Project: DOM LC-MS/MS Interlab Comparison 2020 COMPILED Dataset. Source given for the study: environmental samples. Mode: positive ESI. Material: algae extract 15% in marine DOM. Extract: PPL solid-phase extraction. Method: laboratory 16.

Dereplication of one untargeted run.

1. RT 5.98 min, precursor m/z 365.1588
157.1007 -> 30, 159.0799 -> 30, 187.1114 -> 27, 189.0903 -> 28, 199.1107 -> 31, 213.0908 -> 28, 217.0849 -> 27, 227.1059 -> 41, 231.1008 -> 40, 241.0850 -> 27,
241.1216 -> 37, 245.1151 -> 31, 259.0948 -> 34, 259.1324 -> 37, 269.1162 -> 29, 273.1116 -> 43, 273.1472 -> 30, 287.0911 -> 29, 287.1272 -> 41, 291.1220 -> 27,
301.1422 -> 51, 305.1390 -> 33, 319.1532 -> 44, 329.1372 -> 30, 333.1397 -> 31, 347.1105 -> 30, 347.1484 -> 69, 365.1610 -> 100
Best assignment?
Unknown.

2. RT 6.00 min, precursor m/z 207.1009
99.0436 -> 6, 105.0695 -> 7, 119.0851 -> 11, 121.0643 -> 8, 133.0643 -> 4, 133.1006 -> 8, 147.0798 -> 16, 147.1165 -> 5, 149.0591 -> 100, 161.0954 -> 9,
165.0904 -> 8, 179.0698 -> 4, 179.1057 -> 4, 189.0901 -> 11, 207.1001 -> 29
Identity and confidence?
Ion formula C12H15O3+; adduct and structure open. Estimated probability 0.99.
Fragment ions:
99.0436 C5H7O2+
105.0695 C8H9+
119.0851 C9H11+ (C3H4O3 lost)
121.0643 C8H9O+ (C4H6O2 lost)
133.0643 C9H9O+ (C3H6O2 lost)
133.1006 C10H13+ (C2H2O3 lost)
147.0798 C10H11O+ (C2H4O2 lost)
149.0591 C9H9O2+ (C3H6O lost)
161.0954 C11H13O+ (CH2O2 lost)
165.0904 C10H13O2+ (C2H2O lost)
179.0698 C10H11O3+ (C2H4 lost)
179.1057 C11H15O2+ (CO lost)
189.0901 C12H13O2+ (H2O lost)
207.1001 C12H15O3+ precursor

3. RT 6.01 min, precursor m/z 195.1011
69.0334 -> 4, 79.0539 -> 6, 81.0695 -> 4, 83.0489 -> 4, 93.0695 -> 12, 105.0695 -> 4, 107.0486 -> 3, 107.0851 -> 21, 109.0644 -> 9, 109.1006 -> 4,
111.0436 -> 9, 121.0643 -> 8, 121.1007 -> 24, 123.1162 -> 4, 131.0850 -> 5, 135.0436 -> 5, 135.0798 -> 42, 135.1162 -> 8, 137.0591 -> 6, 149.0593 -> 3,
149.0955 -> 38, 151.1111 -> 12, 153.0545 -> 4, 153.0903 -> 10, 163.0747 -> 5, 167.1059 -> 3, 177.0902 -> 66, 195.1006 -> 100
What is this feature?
Likely formula C11H14O3 ([M+H]+, ion C11H15O3+). Estimated probability 0.93.
Fragment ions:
69.0334 C4H5O+
79.0539 C6H7+
81.0695 C6H9+
83.0489 C5H7O+
93.0695 C7H9+
105.0695 C8H9+ (C3H6O3 lost)
107.0486 C7H7O+ (C4H8O2 lost)
107.0851 C8H11+ (C3H4O3 lost)
109.0644 C7H9O+ (C4H6O2 lost)
109.1006 C8H13+ (C3H2O3 lost)
111.0436 C6H7O2+ (C5H8O lost)
121.0643 C8H9O+ (C3H6O2 lost)
121.1007 C9H13+ (C2H2O3 lost)
123.1162 C9H15+ (C2O3 lost)
131.0850 C10H11+ (CH2O2 + H2O lost)
135.0436 C8H7O2+ (C3H8O lost)
135.0798 C9H11O+ (C2H4O2 lost)
137.0591 C8H9O2+ (C3H6O lost)
149.0593 C9H9O2+ (C2H6O lost)
149.0955 C10H13O+ (CH2O2 lost)
151.1111 C10H15O+ (CO2 lost)
153.0545 C8H9O3+ (C3H6 lost)
153.0903 C9H13O2+ (C2H2O lost)
163.0747 C10H11O2+ (CH4O lost)
167.1059 C10H15O2+ (CO lost)
177.0902 C11H13O2+ (H2O lost)
195.1006 C11H15O3+ precursor
Chance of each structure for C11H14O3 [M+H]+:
Dehydrololiolide, (R)-, CC1(C)CC(=O)CC2(C)OC(=O)C=C12 14%
not listed 86%

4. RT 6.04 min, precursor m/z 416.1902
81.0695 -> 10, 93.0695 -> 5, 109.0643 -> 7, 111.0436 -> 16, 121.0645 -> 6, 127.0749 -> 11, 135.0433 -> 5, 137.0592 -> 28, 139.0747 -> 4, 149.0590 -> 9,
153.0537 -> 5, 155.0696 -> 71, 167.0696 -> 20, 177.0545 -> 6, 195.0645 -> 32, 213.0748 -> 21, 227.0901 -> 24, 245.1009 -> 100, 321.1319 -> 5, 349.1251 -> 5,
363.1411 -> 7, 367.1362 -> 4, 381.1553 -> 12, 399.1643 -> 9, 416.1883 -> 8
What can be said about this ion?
Likely formula C19H26O9 ([M+NH4]+, ion C19H30NO9+). Estimated probability 0.99.
Fragment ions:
81.0695 C6H9+
93.0695 C7H9+
109.0643 C7H9O+
111.0436 C6H7O2+
121.0645 C8H9O+
127.0749 C7H11O2+
135.0433 C8H7O2+
137.0592 C8H9O2+
139.0747 C8H11O2+
149.0590 C9H9O2+
153.0537 C8H9O3+
155.0696 C8H11O3+
167.0696 C9H11O3+
177.0545 C10H9O3+
195.0645 C10H11O4+
213.0748 C10H13O5+
227.0901 C11H15O5+
245.1009 C11H17O6+
321.1319 C17H21O6+ (C2H9NO3 lost)
399.1643 C19H27O9+ (NH3 lost)
416.1883 C19H30NO9+ precursor

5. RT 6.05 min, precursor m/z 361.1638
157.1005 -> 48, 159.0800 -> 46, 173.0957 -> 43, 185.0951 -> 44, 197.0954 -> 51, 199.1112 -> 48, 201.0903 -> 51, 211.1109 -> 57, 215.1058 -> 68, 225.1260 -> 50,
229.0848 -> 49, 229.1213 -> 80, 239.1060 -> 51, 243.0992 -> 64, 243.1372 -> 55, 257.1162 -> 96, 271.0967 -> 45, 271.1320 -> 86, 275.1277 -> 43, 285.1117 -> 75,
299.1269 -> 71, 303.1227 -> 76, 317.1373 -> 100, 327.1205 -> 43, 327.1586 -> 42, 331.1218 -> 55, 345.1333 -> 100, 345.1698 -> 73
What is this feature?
Ion formula C20H25O6+; adduct and structure open. Estimated probability 1.00.
Fragment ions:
157.1005 C12H13+
159.0800 C11H11O+
173.0957 C12H13O+
185.0951 C13H13O+
197.0954 C14H13O+
199.1112 C14H15O+
201.0903 C13H13O2+
211.1109 C15H15O+
215.1058 C14H15O2+
225.1260 C16H17O+
229.0848 C14H13O3+
229.1213 C15H17O2+
239.1060 C16H15O2+
243.1372 C16H19O2+
257.1162 C16H17O3+
271.0967 C16H15O4+ (C4H10O2 lost)
271.1320 C17H19O3+ (C3H6O3 lost)
275.1277 C16H19O4+ (C4H6O2 lost)
285.1117 C17H17O4+ (C3H8O2 lost)
299.1269 C18H19O4+ (C2H6O2 lost)
303.1227 C17H19O5+ (C3H6O lost)
317.1373 C18H21O5+ (C2H4O lost)
345.1333 C19H21O6+ (CH4 lost)

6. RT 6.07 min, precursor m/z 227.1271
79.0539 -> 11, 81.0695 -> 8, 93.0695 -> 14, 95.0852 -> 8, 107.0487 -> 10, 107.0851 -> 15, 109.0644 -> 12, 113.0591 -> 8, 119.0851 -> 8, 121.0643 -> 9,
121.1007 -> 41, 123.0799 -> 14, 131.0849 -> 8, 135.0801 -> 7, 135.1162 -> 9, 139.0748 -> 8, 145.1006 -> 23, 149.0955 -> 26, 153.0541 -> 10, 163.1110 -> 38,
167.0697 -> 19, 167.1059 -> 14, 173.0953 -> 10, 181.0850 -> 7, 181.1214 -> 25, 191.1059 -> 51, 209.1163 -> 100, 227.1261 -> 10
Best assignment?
Likely formula C12H18O4 ([M+H]+, ion C12H19O4+). Estimated probability 0.96.
Fragment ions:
79.0539 C6H7+
81.0695 C6H9+
93.0695 C7H9+
95.0852 C7H11+
107.0487 C7H7O+
107.0851 C8H11+
109.0644 C7H9O+
113.0591 C6H9O2+
119.0851 C9H11+
121.0643 C8H9O+
121.1007 C9H13+
123.0799 C8H11O+
131.0849 C10H11+ (C2H8O4 lost)
135.0801 C9H11O+ (C3H8O3 lost)
135.1162 C10H15+ (C2H4O4 lost)
139.0748 C8H11O2+ (C4H8O2 lost)
145.1006 C11H13+ (CH6O4 lost)
149.0955 C10H13O+ (C2H6O3 lost)
153.0541 C8H9O3+ (C4H10O lost)
163.1110 C11H15O+ (CH2O2 + H2O lost)
167.0697 C9H11O3+ (C3H8O lost)
167.1059 C10H15O2+ (C2H4O2 lost)
173.0953 C12H13O+ (3 H2O lost)
181.0850 C10H13O3+ (C2H6O lost)
181.1214 C11H17O2+ (CH2O2 lost)
191.1059 C12H15O2+ (2 H2O lost)
209.1163 C12H17O3+ (H2O lost)
227.1261 C12H19O4+ precursor

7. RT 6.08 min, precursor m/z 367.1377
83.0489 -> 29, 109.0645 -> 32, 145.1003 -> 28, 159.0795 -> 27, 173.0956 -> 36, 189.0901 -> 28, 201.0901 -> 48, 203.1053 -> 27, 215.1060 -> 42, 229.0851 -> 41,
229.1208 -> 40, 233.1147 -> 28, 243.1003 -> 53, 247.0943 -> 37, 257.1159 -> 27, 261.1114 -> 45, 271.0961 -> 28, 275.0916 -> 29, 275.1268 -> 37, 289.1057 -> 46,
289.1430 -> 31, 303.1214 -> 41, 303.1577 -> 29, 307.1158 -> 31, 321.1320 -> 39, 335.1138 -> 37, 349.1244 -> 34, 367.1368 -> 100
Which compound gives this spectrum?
Likely formula C18H22O8 ([M+H]+, ion C18H23O8+). Estimated probability 0.85.
Fragment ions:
83.0489 C5H7O+
109.0645 C7H9O+
145.1003 C11H13+
159.0795 C11H11O+
173.0956 C12H13O+
189.0901 C12H13O2+
201.0901 C13H13O2+
203.1053 C13H15O2+
215.1060 C14H15O2+
229.0851 C14H13O3+
229.1208 C15H17O2+
243.1003 C15H15O3+
257.1159 C16H17O3+
261.1114 C15H17O4+
271.0961 C16H15O4+ (C2H8O4 lost)
275.0916 C15H15O5+ (C3H8O3 lost)
275.1268 C16H19O4+ (C2H4O4 lost)
289.1057 C16H17O5+ (C2H6O3 lost)
289.1430 C17H21O4+ (CH2O4 lost)
303.1214 C17H19O5+ (CH2O2 + H2O lost)
307.1158 C16H19O6+ (C2H4O2 lost)
321.1320 C17H21O6+ (CH2O2 lost)
367.1368 C18H23O8+ precursor

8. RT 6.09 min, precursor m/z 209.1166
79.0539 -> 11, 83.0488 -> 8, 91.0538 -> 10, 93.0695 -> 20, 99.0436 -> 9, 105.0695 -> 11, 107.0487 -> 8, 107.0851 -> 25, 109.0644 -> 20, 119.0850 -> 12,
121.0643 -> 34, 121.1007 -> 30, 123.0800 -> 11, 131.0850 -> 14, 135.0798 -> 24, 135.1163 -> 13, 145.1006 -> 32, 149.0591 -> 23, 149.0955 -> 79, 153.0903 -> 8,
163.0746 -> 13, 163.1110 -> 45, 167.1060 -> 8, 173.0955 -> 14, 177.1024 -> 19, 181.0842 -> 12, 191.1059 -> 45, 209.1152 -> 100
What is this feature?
Ion formula C12H17O3+; adduct and structure open. Estimated probability 0.99.
Fragment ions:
79.0539 C6H7+
83.0488 C5H7O+
91.0538 C7H7+
93.0695 C7H9+
99.0436 C5H7O2+
105.0695 C8H9+
107.0487 C7H7O+
107.0851 C8H11+
109.0644 C7H9O+
119.0850 C9H11+ (C3H6O3 lost)
121.0643 C8H9O+ (C4H8O2 lost)
121.1007 C9H13+ (C3H4O3 lost)
123.0800 C8H11O+ (C4H6O2 lost)
131.0850 C10H11+ (C2H6O3 lost)
135.0798 C9H11O+ (C3H6O2 lost)
135.1163 C10H15+ (C2H2O3 lost)
145.1006 C11H13+ (CH2O2 + H2O lost)
149.0591 C9H9O2+ (C3H8O lost)
149.0955 C10H13O+ (C2H4O2 lost)
153.0903 C9H13O2+ (C3H4O lost)
163.0746 C10H11O2+ (C2H6O lost)
163.1110 C11H15O+ (CH2O2 lost)
167.1060 C10H15O2+ (C2H2O lost)
173.0955 C12H13O+ (2 H2O lost)
191.1059 C12H15O2+ (H2O lost)
209.1152 C12H17O3+ precursor

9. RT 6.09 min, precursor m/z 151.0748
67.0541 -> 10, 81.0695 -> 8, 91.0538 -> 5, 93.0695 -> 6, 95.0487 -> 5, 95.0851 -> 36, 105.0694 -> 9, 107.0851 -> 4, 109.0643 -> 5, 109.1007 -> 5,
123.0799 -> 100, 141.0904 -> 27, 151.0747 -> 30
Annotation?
Ion formula C9H11O2+; adduct and structure open. Estimated probability 1.00.
Fragment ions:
67.0541 C5H7+ (C4H4O2 lost)
81.0695 C6H9+ (C3H2O2 lost)
91.0538 C7H7+ (C2H4O2 lost)
93.0695 C7H9+ (C2H2O2 lost)
95.0487 C6H7O+ (C3H4O lost)
95.0851 C7H11+ (C2O2 lost)
105.0694 C8H9+ (CH2O2 lost)
107.0851 C8H11+ (CO2 lost)
109.0643 C7H9O+ (C2H2O lost)
123.0799 C8H11O+ (CO lost)
151.0747 C9H11O2+ precursor

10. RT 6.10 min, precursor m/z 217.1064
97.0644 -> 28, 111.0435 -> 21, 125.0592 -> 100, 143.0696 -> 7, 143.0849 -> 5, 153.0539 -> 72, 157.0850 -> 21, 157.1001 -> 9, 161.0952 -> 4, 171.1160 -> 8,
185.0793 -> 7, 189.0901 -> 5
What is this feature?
Likely formula C10H16O5 ([M+H]+, ion C10H17O5+). Estimated probability 0.96.
Fragment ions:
97.0644 C6H9O+
111.0435 C6H7O2+
125.0592 C7H9O2+ (C3H8O3 lost)
143.0696 C7H11O3+ (C3H6O2 lost)
153.0539 C8H9O3+ (C2H8O2 lost)
157.0850 C8H13O3+ (C2H4O2 lost)
Chance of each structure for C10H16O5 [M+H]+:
dimethyl 4-oxooctanedioate, COC(=O)CCCC(=O)CCC(=O)OC 6%
dimethyl 3-acetylhexanedioate, COC(=O)CCC(CC(=O)OC)C(C)=O 4%
not listed 90%

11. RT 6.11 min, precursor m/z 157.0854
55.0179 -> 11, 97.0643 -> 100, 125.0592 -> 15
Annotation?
Likely formula C8H12O3 ([M+H]+, ion C8H13O3+). Estimated probability 0.94.
Fragment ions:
55.0179 C3H3O+
97.0643 C6H9O+ (C2H4O2 lost)
125.0592 C7H9O2+ (CH4O lost)
Chance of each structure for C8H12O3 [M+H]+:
methyl 5-oxohept-6-enoate, C=CC(=O)CCCC(=O)OC 17%
methyl 5-formylhex-5-enoate, C=C(C=O)CCCC(=O)OC 4%
methyl 3-oxocyclohexane-1-carboxylate, COC(=O)C1CCCC(=O)C1 3%
methyl 4-oxocyclohexane-1-carboxylate, COC(=O)C1CCC(=O)CC1 3%
not listed 73%

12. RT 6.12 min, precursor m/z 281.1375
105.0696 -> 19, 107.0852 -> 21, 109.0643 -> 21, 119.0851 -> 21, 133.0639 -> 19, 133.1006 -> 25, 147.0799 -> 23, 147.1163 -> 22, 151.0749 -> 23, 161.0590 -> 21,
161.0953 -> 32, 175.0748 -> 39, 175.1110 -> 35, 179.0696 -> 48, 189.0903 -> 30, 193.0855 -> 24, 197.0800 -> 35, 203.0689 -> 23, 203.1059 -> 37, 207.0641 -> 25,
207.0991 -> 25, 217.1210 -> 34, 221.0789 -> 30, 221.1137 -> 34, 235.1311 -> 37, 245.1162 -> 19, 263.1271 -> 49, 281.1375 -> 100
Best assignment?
Likely formula C15H20O5 ([M+H]+, ion C15H21O5+). Estimated probability 0.84.
Fragment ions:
105.0696 C8H9+
107.0852 C8H11+
109.0643 C7H9O+
119.0851 C9H11+
133.0639 C9H9O+
133.1006 C10H13+
147.0799 C10H11O+
147.1163 C11H15+
151.0749 C9H11O2+
161.0590 C10H9O2+
161.0953 C11H13O+
175.0748 C11H11O2+
175.1110 C12H15O+
179.0696 C10H11O3+
189.0903 C12H13O2+ (C3H8O3 lost)
193.0855 C11H13O3+ (C4H8O2 lost)
197.0800 C10H13O4+ (C5H8O lost)
203.0689 C12H11O3+ (C3H10O2 lost)
203.1059 C13H15O2+ (C2H6O3 lost)
207.0641 C11H11O4+ (C4H10O lost)
217.1210 C14H17O2+ (CH2O2 + H2O lost)
245.1162 C15H17O3+ (2 H2O lost)
263.1271 C15H19O4+ (H2O lost)
281.1375 C15H21O5+ precursor
Chance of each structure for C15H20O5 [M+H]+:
Artemisitene, C=C1C(=O)OC2OC3(C)CCC4C(C)CCC1C24OO3 20%
not listed 80%

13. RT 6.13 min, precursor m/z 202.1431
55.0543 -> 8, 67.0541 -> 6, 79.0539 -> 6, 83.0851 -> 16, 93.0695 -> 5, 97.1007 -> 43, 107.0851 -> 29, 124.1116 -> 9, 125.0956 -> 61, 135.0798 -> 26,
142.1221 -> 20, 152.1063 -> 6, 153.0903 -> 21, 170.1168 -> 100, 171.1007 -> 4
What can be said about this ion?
Ion formula C10H20NO3+; adduct and structure open. Class: Fatty Acyls. Estimated probability 1.00.
Fragment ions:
55.0543 C4H7+
67.0541 C5H7+
79.0539 C6H7+
83.0851 C6H11+
93.0695 C7H9+
97.1007 C7H13+
107.0851 C8H11+ (C2H9NO3 lost)
124.1116 C8H14N+ (C2H6O3 lost)
125.0956 C8H13O+ (C2H7NO2 lost)
135.0798 C9H11O+ (CH9NO2 lost)
142.1221 C8H16NO+ (C2H4O2 lost)
152.1063 C9H14NO+ (CH6O2 lost)
153.0903 C9H13O2+ (CH7NO lost)
170.1168 C9H16NO2+ (CH4O lost)
171.1007 C9H15O3+ (CH5N lost)

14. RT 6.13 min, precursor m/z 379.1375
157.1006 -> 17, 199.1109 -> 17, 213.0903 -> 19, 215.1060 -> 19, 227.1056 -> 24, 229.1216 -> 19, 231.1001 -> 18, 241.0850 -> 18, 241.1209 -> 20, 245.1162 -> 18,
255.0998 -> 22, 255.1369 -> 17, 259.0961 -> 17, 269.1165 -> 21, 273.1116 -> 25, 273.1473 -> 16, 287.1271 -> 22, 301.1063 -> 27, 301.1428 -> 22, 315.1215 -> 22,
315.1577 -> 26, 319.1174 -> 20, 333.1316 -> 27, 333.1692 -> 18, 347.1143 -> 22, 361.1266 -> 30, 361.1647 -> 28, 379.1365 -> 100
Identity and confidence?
Ion formula C19H23O8+; adduct and structure open. Estimated probability 0.94.
Fragment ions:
157.1006 C12H13+
199.1109 C14H15O+
213.0903 C14H13O2+
215.1060 C14H15O2+
227.1056 C15H15O2+
229.1216 C15H17O2+
231.1001 C14H15O3+
241.0850 C15H13O3+
241.1209 C16H17O2+
245.1162 C15H17O3+
255.1369 C17H19O2+
259.0961 C15H15O4+
269.1165 C17H17O3+
273.1116 C16H17O4+
273.1473 C17H21O3+
287.1271 C17H19O4+ (C2H4O4 lost)
301.1063 C17H17O5+ (C2H6O3 lost)
301.1428 C18H21O4+ (CH2O4 lost)
315.1215 C18H19O5+ (CH2O2 + H2O lost)
319.1174 C17H19O6+ (C2H4O2 lost)
333.1316 C18H21O6+ (CH2O2 lost)
361.1266 C19H21O7+ (H2O lost)
379.1365 C19H23O8+ precursor

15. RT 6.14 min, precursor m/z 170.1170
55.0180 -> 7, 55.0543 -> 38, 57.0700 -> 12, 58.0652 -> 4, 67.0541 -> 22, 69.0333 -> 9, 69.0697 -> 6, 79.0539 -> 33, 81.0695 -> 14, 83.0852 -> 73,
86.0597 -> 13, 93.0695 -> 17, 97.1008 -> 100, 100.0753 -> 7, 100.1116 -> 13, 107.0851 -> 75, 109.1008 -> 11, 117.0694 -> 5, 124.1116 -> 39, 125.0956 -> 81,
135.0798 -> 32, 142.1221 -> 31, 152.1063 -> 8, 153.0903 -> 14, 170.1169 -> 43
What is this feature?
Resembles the [M+H-H2O]+ spectrum of Azelaic acid (O=C(O)CCCCCCCC(=O)O, m/z 171.1016); the precursor differs by +HN -O. 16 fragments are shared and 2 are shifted. Ion formula C9H16NO2+. The formula is firmer than the structure. May be an in-source fragment of 13.
Fragment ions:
55.0180 C3H3O+
55.0543 C4H7+
58.0652 C3H8N+
67.0541 C5H7+
69.0333 C4H5O+
69.0697 C5H9+
79.0539 C6H7+ (C3H9NO2 lost)
81.0695 C6H9+ (C3H7NO2 lost)
83.0852 C6H11+ (C3H5NO2 lost)
86.0597 C4H8NO+ (C5H8O lost)
93.0695 C7H9+ (C2H7NO2 lost)
97.1008 C7H13+ (C2H3NO2 lost)
100.1116 C6H14N+ (C3H2O2 lost)
107.0851 C8H11+ (CH5NO2 lost)
124.1116 C8H14N+ (CH2O2 lost)
125.0956 C8H13O+ (CH3NO lost)
135.0798 C9H11O+ (H2O + NH3 lost)
170.1169 C9H16NO2+ precursor

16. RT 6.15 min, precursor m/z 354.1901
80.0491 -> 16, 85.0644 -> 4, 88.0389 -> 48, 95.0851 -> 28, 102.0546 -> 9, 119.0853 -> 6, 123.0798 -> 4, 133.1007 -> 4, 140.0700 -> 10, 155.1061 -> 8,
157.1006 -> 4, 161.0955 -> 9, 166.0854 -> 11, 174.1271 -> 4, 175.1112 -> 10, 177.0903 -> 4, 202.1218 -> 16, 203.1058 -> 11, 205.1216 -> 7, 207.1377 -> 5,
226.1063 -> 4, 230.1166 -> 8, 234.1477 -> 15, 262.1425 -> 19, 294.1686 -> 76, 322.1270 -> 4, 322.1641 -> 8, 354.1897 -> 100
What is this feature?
Likely formula C18H27NO6 ([M+H]+, ion C18H28NO6+). Estimated probability 0.97.
Fragment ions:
80.0491 C5H6N+
85.0644 C5H9O+
88.0389 C3H6NO2+
95.0851 C7H11+
102.0546 C4H8NO2+
119.0853 C9H11+
123.0798 C8H11O+
133.1007 C10H13+
140.0700 C7H10NO2+
155.1061 C9H15O2+
157.1006 C12H13+
161.0955 C11H13O+
166.0854 C9H12NO2+
174.1271 C12H16N+
175.1112 C12H15O+
177.0903 C11H13O2+
202.1218 C13H16NO+
203.1058 C13H15O2+
205.1216 C13H17O2+
207.1377 C13H19O2+
226.1063 C11H16NO4+
234.1477 C14H20NO2+
262.1425 C15H20NO3+ (C3H8O3 lost)
294.1686 C16H24NO4+ (C2H4O2 lost)
322.1641 C17H24NO5+ (CH4O lost)
354.1897 C18H28NO6+ precursor
Chance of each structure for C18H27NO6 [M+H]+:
COC(=O)CC1C(C(C)=CC=CC(C)C(=O)OC)CNC1C(=O)OC (in silico) 14%
not listed 86%

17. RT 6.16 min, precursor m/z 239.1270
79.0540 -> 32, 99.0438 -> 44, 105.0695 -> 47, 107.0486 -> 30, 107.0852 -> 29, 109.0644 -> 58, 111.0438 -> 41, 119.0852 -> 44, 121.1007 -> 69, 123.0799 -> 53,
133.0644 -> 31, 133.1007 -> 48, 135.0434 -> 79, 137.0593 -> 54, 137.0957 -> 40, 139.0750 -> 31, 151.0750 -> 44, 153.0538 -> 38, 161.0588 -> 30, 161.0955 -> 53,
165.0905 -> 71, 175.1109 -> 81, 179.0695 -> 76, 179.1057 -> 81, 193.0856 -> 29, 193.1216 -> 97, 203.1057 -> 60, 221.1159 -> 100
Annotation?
Ion formula C13H19O4+; adduct and structure open. Estimated probability 1.00.
Fragment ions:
79.0540 C6H7+
99.0438 C5H7O2+
105.0695 C8H9+
107.0486 C7H7O+
107.0852 C8H11+
109.0644 C7H9O+
111.0438 C6H7O2+
119.0852 C9H11+
121.1007 C9H13+
123.0799 C8H11O+
133.0644 C9H9O+
133.1007 C10H13+
135.0434 C8H7O2+
137.0593 C8H9O2+
137.0957 C9H13O+
139.0750 C8H11O2+
151.0750 C9H11O2+ (C4H8O2 lost)
153.0538 C8H9O3+ (C5H10O lost)
161.0588 C10H9O2+ (C3H10O2 lost)
161.0955 C11H13O+ (C2H6O3 lost)
165.0905 C10H13O2+ (C3H6O2 lost)
175.1109 C12H15O+ (CH2O2 + H2O lost)
179.0695 C10H11O3+ (C3H8O lost)
179.1057 C11H15O2+ (C2H4O2 lost)
193.0856 C11H13O3+ (C2H6O lost)
193.1216 C12H17O2+ (CH2O2 lost)
203.1057 C13H15O2+ (2 H2O lost)
221.1159 C13H17O3+ (H2O lost)

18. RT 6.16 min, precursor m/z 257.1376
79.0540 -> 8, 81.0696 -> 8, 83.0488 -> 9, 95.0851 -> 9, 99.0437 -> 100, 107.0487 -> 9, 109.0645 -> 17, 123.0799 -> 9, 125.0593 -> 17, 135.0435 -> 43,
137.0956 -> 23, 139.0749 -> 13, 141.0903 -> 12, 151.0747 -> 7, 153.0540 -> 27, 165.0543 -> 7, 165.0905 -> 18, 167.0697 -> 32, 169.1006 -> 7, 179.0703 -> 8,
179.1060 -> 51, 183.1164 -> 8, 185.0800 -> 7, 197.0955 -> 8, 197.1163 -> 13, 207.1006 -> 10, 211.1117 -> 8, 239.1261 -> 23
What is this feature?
Likely formula C13H20O5 ([M+H]+, ion C13H21O5+). Estimated probability 0.83.
Fragment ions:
79.0540 C6H7+
81.0696 C6H9+
83.0488 C5H7O+
95.0851 C7H11+
99.0437 C5H7O2+
107.0487 C7H7O+
109.0645 C7H9O+
123.0799 C8H11O+
125.0593 C7H9O2+
135.0435 C8H7O2+
137.0956 C9H13O+
139.0749 C8H11O2+
141.0903 C8H13O2+
151.0747 C9H11O2+
153.0540 C8H9O3+
165.0905 C10H13O2+ (C3H8O3 lost)
167.0697 C9H11O3+ (C4H10O2 lost)
179.0703 C10H11O3+ (C3H10O2 lost)
179.1060 C11H15O2+ (C2H6O3 lost)
185.0800 C9H13O4+ (C4H8O lost)
197.1163 C11H17O3+ (C2H4O2 lost)
207.1006 C12H15O3+ (CH6O2 lost)

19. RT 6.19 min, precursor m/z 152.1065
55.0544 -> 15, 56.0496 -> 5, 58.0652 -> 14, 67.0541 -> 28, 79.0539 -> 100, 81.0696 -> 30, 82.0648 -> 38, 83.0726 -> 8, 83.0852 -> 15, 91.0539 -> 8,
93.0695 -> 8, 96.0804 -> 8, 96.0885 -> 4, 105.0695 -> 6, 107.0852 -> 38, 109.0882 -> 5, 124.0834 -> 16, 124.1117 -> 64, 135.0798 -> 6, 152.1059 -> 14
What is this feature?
Ion formula C9H14NO+; adduct and structure open. Estimated probability 0.99.
Fragment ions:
55.0544 C4H7+ (C5H7NO lost)
56.0496 C3H6N+ (C6H8O lost)
58.0652 C3H8N+ (C6H6O lost)
67.0541 C5H7+ (C4H7NO lost)
79.0539 C6H7+ (C3H7NO lost)
81.0696 C6H9+ (C3H5NO lost)
82.0648 C5H8N+ (C4H6O lost)
83.0852 C6H11+ (C3H3NO lost)
91.0539 C7H7+ (C2H7NO lost)
93.0695 C7H9+ (C2H5NO lost)
96.0804 C6H10N+ (C3H4O lost)
105.0695 C8H9+ (CH5NO lost)
107.0852 C8H11+ (CH3NO lost)
124.1117 C8H14N+ (CO lost)
135.0798 C9H11O+ (NH3 lost)
152.1059 C9H14NO+ precursor

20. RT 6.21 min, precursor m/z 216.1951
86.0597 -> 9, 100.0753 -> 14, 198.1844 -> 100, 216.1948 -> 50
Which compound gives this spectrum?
Likely formula C12H25NO2 ([M+H]+, ion C12H26NO2+). Estimated probability 0.98.
Fragment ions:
86.0597 C4H8NO+
100.0753 C5H10NO+
198.1844 C12H24NO+ (H2O lost)
216.1948 C12H26NO2+ precursor

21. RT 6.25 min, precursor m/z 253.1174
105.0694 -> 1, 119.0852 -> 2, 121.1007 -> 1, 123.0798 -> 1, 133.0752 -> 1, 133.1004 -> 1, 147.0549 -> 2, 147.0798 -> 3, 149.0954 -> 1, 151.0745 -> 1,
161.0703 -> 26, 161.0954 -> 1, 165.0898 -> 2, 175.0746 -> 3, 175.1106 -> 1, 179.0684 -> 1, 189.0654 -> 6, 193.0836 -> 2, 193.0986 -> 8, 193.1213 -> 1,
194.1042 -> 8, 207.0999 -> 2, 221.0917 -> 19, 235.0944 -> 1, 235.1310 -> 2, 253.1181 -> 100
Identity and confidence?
Likely formula C12H16N2O4 ([M+H]+, ion C12H17N2O4+). Estimated probability 0.98.
Fragment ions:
105.0694 C8H9+
119.0852 C9H11+
121.1007 C9H13+
123.0798 C8H11O+
133.0752 C8H9N2+
133.1004 C10H13+
147.0549 C8H7N2O+
147.0798 C10H11O+
149.0954 C10H13O+
151.0745 C9H11O2+
161.0703 C9H9N2O+ (C3H8O3 lost)
161.0954 C11H13O+ (CH4N2O3 lost)
165.0898 C10H13O2+ (C2H4N2O2 lost)
175.0746 C11H11O2+ (CH6N2O2 lost)
189.0654 C10H9N2O2+ (C2H8O2 lost)
194.1042 C10H14N2O2+•
221.0917 C11H13N2O3+ (CH4O lost)
253.1181 C12H17N2O4+ precursor

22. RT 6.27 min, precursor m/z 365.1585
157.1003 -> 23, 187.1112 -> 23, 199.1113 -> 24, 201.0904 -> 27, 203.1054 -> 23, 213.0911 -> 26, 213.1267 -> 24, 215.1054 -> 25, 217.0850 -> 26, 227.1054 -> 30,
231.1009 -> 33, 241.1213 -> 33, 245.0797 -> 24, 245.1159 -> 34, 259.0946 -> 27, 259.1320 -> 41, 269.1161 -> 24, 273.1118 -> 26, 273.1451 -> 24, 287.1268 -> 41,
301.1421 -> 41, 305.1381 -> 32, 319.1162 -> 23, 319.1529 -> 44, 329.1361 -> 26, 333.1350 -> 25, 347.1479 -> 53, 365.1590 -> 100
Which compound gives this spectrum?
Ion formula C19H25O7+; adduct and structure open. Estimated probability 1.00.
Fragment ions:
157.1003 C12H13+
187.1112 C13H15O+
199.1113 C14H15O+
201.0904 C13H13O2+
203.1054 C13H15O2+
213.0911 C14H13O2+
213.1267 C15H17O+
215.1054 C14H15O2+
217.0850 C13H13O3+
227.1054 C15H15O2+
231.1009 C14H15O3+
241.1213 C16H17O2+
245.0797 C14H13O4+
245.1159 C15H17O3+
259.1320 C16H19O3+
269.1161 C17H17O3+ (C2H8O4 lost)
273.1118 C16H17O4+ (C3H8O3 lost)
287.1268 C17H19O4+ (C2H6O3 lost)
301.1421 C18H21O4+ (CH2O2 + H2O lost)
305.1381 C17H21O5+ (C2H4O2 lost)
319.1162 C17H19O6+ (C2H6O lost)
319.1529 C18H23O5+ (CH2O2 lost)
347.1479 C19H23O6+ (H2O lost)
365.1590 C19H25O7+ precursor
